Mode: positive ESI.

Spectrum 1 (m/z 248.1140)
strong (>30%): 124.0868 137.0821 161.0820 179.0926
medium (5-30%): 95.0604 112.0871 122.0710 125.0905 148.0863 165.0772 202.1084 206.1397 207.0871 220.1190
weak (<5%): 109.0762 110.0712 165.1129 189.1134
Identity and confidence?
Best ion formula, uncertain: C11H14N5O2+. Confidence 0.61. Retention time: 10.5 min.
Peaks:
95.0604 C5H7N2+ (loss of C6H7N3O2)
109.0762 C6H9N2+ (loss of C5H5N3O2)
110.0712 C5H8N3+ (loss of C6H6N2O2)
112.0871 C5H10N3+ (loss of C6H4N2O2)
122.0710 C6H8N3+ (loss of C5H6N2O2)
124.0868 C6H10N3+ (loss of C5H4N2O2)
137.0821 C6H9N4+ (loss of C5H5NO2)
148.0863 C8H10N3+ (loss of C3H4N2O2)
161.0820 C8H9N4+ (loss of C3H5NO2)
165.0772 C7H9N4O+ (loss of C4H5NO)
165.1129 C8H13N4+ (loss of C3HNO2)
179.0926 C8H11N4O+ (loss of C3H3NO)
189.1134 C10H13N4+ (loss of CHNO2)
202.1084 C10H12N5+ (loss of CH2O2)
207.0871 C9H11N4O2+ (loss of C2H3N)
220.1190 C10H14N5O+ (loss of CO)

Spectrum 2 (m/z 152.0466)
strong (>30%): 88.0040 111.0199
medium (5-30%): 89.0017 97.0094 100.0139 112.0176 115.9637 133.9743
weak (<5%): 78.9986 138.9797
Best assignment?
Unknown. Retention time: 9.0 min.

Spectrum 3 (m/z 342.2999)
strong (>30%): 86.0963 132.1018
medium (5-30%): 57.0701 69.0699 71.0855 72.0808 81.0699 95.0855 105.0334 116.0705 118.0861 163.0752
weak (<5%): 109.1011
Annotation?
Tentative: Leu-C14:0 (C20H39NO3, [M+H]+), CCCCCCCCCCCCCC(=O)NC(CC(C)C)C(=O)O, or a close isomer. Branching and double-bond position are not determined by this spectrum. Retention time: 7.7 min.
Peaks:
57.0701 C4H9+
69.0699 C5H9+
71.0855 C5H11+
72.0808 C4H10N+
81.0699 C6H9+
86.0963 C5H12N+
95.0855 C7H11+
105.0334 C7H5O+
109.1011 C8H13+
118.0861 C5H12NO2+
132.1018 C6H14NO2+

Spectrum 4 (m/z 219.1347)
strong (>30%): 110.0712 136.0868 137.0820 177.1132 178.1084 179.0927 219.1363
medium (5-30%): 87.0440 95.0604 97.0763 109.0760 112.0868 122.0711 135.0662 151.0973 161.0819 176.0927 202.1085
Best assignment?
Composition C10H15N6+; not identified further. Confidence 0.97. Retention time: 10.1 min.
Peaks:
95.0604 C5H7N2+ (loss of C5H8N4)
97.0763 C5H9N2+ (loss of C5H6N4)
109.0760 C6H9N2+ (loss of C4H6N4)
110.0712 C5H8N3+ (loss of C5H7N3)
112.0868 C5H10N3+ (loss of C5H5N3)
122.0711 C6H8N3+ (loss of C4H7N3)
135.0662 C6H7N4+ (loss of C4H8N2)
136.0868 C7H10N3+ (loss of C3H5N3)
137.0820 C6H9N4+ (loss of C4H6N2)
151.0973 C7H11N4+ (loss of C3H4N2)
161.0819 C8H9N4+ (loss of C2H6N2)
176.0927 C8H10N5+ (loss of C2H5N)
178.1084 C8H12N5+ (loss of C2H3N)
202.1085 C10H12N5+ (loss of NH3)
219.1363 precursor

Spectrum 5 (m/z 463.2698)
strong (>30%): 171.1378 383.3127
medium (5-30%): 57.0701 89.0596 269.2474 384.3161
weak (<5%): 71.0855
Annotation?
Likely formula C21H44O7S ([M+Na]+, ion C21H44NaO7S+). Confidence 0.95. Retention time: 8.1 min.
Peaks:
57.0701 C4H9+
71.0855 C5H11+
89.0596 C4H9O2+
171.1378 C10H19O2+
269.2474 C17H33O2+ (loss of C4H11NaO5S)
383.3127 C21H44NaO4+ (loss of SO3)
Possible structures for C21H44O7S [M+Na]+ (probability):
2-[2-(2-pentadecoxyethoxy)ethoxy]ethyl hydrogen sulfate, CCCCCCCCCCCCCCCOCCOCCOCCOS(=O)(=O)O, p=0.10
something else, p=0.90

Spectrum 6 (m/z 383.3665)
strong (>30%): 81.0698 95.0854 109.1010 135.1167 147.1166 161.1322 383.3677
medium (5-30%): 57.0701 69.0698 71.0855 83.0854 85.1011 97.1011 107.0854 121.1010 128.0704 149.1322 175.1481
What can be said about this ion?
Composition C28H47+; not identified further. Confidence 1.00. Retention time: 8.9 min.
Peaks:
57.0701 C4H9+
69.0698 C5H9+
71.0855 C5H11+
81.0698 C6H9+
83.0854 C6H11+
85.1011 C6H13+
95.0854 C7H11+
97.1011 C7H13+
107.0854 C8H11+
109.1010 C8H13+
121.1010 C9H13+
135.1167 C10H15+
147.1166 C11H15+
149.1322 C11H17+
161.1322 C12H17+
175.1481 C13H19+
383.3677 precursor
Possible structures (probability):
Campesterol, CC(C)C(C)CCC(C)C1CCC2C3CC=C4CC(O)CCC4(C)C3CCC12C as [M+H-H2O]+, p=0.26
6alpha-hydroxycampestanol, CC(C)C(C)CCC(C)C1CCC2C3CC(O)C4CC(O)CCC4(C)C3CCC12C as [M+H-2H2O]+, p=0.04
something else, p=0.70

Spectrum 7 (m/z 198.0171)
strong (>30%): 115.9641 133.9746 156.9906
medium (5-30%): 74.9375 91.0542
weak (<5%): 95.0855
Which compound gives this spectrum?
No annotation. Retention time: 8.1 min.

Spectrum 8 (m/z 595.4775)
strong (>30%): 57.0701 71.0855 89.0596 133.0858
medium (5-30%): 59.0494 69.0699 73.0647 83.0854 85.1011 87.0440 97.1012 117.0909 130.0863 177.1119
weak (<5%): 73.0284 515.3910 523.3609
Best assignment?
Likely formula C32H66O9 ([M+H]+, ion C32H67O9+). Likely class: Organooxygen compounds. Confidence 0.98. Retention time: 8.7 min.
Peaks:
57.0701 C4H9+
59.0494 C3H7O+
69.0699 C5H9+
71.0855 C5H11+
73.0284 C3H5O2+
73.0647 C4H9O+
83.0854 C6H11+
85.1011 C6H13+
87.0440 C4H7O2+
97.1012 C7H13+
117.0909 C6H13O2+
Possible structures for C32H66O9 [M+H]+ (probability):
CCCCCCCCCCCCCCCCOCCOCCOCCOCCOCCOCCOCCOCCO, p=0.49
something else, p=0.51

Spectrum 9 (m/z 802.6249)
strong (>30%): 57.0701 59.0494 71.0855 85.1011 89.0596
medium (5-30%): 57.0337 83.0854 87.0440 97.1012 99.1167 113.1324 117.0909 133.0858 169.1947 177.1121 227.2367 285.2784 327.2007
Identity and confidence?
Likely formula C41H84O13 ([M+NH4]+, ion C41H88NO13+). Likely class: Organooxygen compounds. Confidence 0.93. Retention time: 8.8 min.
Peaks:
57.0337 C3H5O+
57.0701 C4H9+
59.0494 C3H7O+
71.0855 C5H11+
83.0854 C6H11+
85.1011 C6H13+
87.0440 C4H7O2+
89.0596 C4H9O2+
97.1012 C7H13+
99.1167 C7H15+
113.1324 C8H17+
117.0909 C6H13O2+
133.0858 C6H13O3+
169.1947 C12H25+
177.1121 C8H17O4+
227.2367 C15H31O+
285.2784 C18H37O2+
327.2007 C14H31O8+
Possible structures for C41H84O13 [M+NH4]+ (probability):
CCCCCCCCCCCCOCC(C)OCC(C)OCC(C)OCC(C)OCC(C)OCCOCCOCCOCCOCCOCCOCCO (in silico), p=0.14
something else, p=0.86

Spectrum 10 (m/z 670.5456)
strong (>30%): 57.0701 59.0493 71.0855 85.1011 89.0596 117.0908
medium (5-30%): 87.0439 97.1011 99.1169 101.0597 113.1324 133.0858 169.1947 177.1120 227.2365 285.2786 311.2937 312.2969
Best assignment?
Likely formula C35H72O10 ([M+NH4]+, ion C35H76NO10+). Likely class: Organooxygen compounds. Confidence 0.98. Retention time: 8.9 min.
Peaks:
57.0701 C4H9+
59.0493 C3H7O+
71.0855 C5H11+
85.1011 C6H13+
87.0439 C4H7O2+
97.1011 C7H13+
99.1169 C7H15+
101.0597 C5H9O2+
113.1324 C8H17+
117.0908 C6H13O2+
169.1947 C12H25+
227.2365 C15H31O+
285.2786 C18H37O2+
311.2937 C20H39O2+
Possible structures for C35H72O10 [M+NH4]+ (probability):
CCCCCCCCCCCCOCC(C)OCC(C)OCC(C)OCC(C)OCC(C)OCCOCCOCCOCCO, p=0.49
something else, p=0.51

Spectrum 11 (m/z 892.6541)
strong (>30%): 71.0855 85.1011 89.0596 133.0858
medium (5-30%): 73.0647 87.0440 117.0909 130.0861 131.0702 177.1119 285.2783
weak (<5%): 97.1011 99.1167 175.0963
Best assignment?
Likely formula C44H90O16 ([M+NH4]+, ion C44H94NO16+). Likely class: Organooxygen compounds. Confidence 0.92. Retention time: 7.8 min.
Peaks:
71.0855 C5H11+
73.0647 C4H9O+
85.1011 C6H13+
87.0440 C4H7O2+
89.0596 C4H9O2+
97.1011 C7H13+
99.1167 C7H15+
117.0909 C6H13O2+
131.0702 C6H11O3+
133.0858 C6H13O3+
175.0963 C8H15O4+
177.1119 C8H17O4+
285.2783 C18H37O2+
Possible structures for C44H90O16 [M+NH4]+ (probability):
CCCCCCCCCCCCCCOCCOCCOCCOCCOCCOCCOCCOCCOCCOCCOCCOCCOCCOCCOCCO, p=0.30
something else, p=0.70

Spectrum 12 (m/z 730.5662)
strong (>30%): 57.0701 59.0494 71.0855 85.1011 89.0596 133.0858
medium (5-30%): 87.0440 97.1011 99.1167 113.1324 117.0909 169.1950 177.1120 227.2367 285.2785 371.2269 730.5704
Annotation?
Likely formula C37H76O12 ([M+NH4]+, ion C37H80NO12+). Likely class: Organooxygen compounds. Confidence 0.98. Retention time: 8.2 min.
Peaks:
57.0701 C4H9+
59.0494 C3H7O+
71.0855 C5H11+
85.1011 C6H13+
87.0440 C4H7O2+
89.0596 C4H9O2+
97.1011 C7H13+
99.1167 C7H15+
113.1324 C8H17+
117.0909 C6H13O2+
133.0858 C6H13O3+
169.1950 C12H25+
177.1120 C8H17O4+
227.2367 C15H31O+
285.2785 C18H37O2+
371.2269 C16H35O9+
730.5704 precursor
Possible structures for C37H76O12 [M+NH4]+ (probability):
CCCCCCCCCCCCOCC(C)OCC(C)OCC(C)OCCOCCOCCOCCOCCOCCOCCOCCO (in silico), p=0.12
CCCCCCCCCCCCCCCOCCOCCOCCOCCOCCOCCOCCOCCOCCOCCOCCO, p=0.06
something else, p=0.82

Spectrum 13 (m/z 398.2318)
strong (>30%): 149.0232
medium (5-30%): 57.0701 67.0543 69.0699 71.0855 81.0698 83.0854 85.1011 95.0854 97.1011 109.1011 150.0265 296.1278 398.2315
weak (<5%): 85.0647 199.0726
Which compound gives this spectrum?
Composition C24H32NO4+; not identified further. Confidence 0.99. Retention time: 8.0 min.
Peaks:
57.0701 C4H9+
67.0543 C5H7+
69.0699 C5H9+
71.0855 C5H11+
81.0698 C6H9+
83.0854 C6H11+
85.0647 C5H9O+
85.1011 C6H13+
95.0854 C7H11+
97.1011 C7H13+
109.1011 C8H13+
149.0232 C8H5O3+
296.1278 C18H18NO3+ (loss of C6H14O)
398.2315 precursor

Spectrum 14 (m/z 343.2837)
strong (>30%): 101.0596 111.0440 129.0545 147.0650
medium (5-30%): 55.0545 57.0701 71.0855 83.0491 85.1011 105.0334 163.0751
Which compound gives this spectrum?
Likely formula C20H38O4 ([M+H]+, ion C20H39O4+). Likely class: Fatty Acyls. Confidence 0.99. Retention time: 8.5 min.
Peaks:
55.0545 C4H7+
57.0701 C4H9+
71.0855 C5H11+
83.0491 C5H7O+
85.1011 C6H13+
101.0596 C5H9O2+
105.0334 C7H5O+
111.0440 C6H7O2+
129.0545 C6H9O3+
147.0650 C6H11O4+ (loss of C14H28)
Possible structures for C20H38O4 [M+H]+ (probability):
6-oxo-6-tetradecoxyhexanoic acid, CCCCCCCCCCCCCCOC(=O)CCCCC(=O)O, p=0.45
6-(12-methyltridecoxy)-6-oxohexanoic acid, CC(C)CCCCCCCCCCCOC(=O)CCCCC(=O)O, p=0.05
something else, p=0.50

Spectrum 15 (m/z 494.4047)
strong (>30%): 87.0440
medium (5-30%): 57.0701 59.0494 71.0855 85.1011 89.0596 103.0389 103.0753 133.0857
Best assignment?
Likely formula C26H52O7 ([M+NH4]+, ion C26H56NO7+). Confidence 0.92. Retention time: 8.7 min.
Peaks:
57.0701 C4H9+
59.0494 C3H7O+
71.0855 C5H11+
85.1011 C6H13+
87.0440 C4H7O2+
103.0389 C4H7O3+
103.0753 C5H11O2+
Possible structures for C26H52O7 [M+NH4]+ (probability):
CCCCCCCCCCCCCCCCOCCOCCOCCOCCOCC(=O)O, p=0.16
something else, p=0.84

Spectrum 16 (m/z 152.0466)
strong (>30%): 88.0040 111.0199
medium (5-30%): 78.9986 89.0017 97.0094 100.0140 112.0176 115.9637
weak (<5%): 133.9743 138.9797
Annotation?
Unknown. Retention time: 8.8 min.

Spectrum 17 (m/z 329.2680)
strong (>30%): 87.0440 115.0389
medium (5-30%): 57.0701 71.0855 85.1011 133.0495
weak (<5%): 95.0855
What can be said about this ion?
Likely formula C19H36O4 ([M+H]+, ion C19H37O4+). Likely class: Fatty Acyls. Confidence 0.96. Retention time: 8.3 min.
Peaks:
57.0701 C4H9+
71.0855 C5H11+
85.1011 C6H13+
87.0440 C4H7O2+
95.0855 C7H11+
115.0389 C5H7O3+
133.0495 C5H9O4+ (loss of C14H28)

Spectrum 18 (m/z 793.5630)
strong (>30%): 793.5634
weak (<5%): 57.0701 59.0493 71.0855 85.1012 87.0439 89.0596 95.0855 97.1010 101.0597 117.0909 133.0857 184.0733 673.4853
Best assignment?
Likely formula C40H82O13 ([M+Na]+, ion C40H82NaO13+). Likely class: Organooxygen compounds. This ion alone may not settle the call. Confidence 0.91. Retention time: 8.6 min.
Peaks:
57.0701 C4H9+
59.0493 C3H7O+
71.0855 C5H11+
85.1012 C6H13+
87.0439 C4H7O2+
89.0596 C4H9O2+
95.0855 C7H11+
97.1010 C7H13+
101.0597 C5H9O2+
117.0909 C6H13O2+
133.0857 C6H13O3+
184.0733 C9H12O4+•
673.4853 C35H70NaO10+ (loss of C5H12O3)
793.5634 precursor

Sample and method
Instrument: Q Exactive
Run type: pooled QC
Method: C18 positive ESI Q Exactive Plus
Study: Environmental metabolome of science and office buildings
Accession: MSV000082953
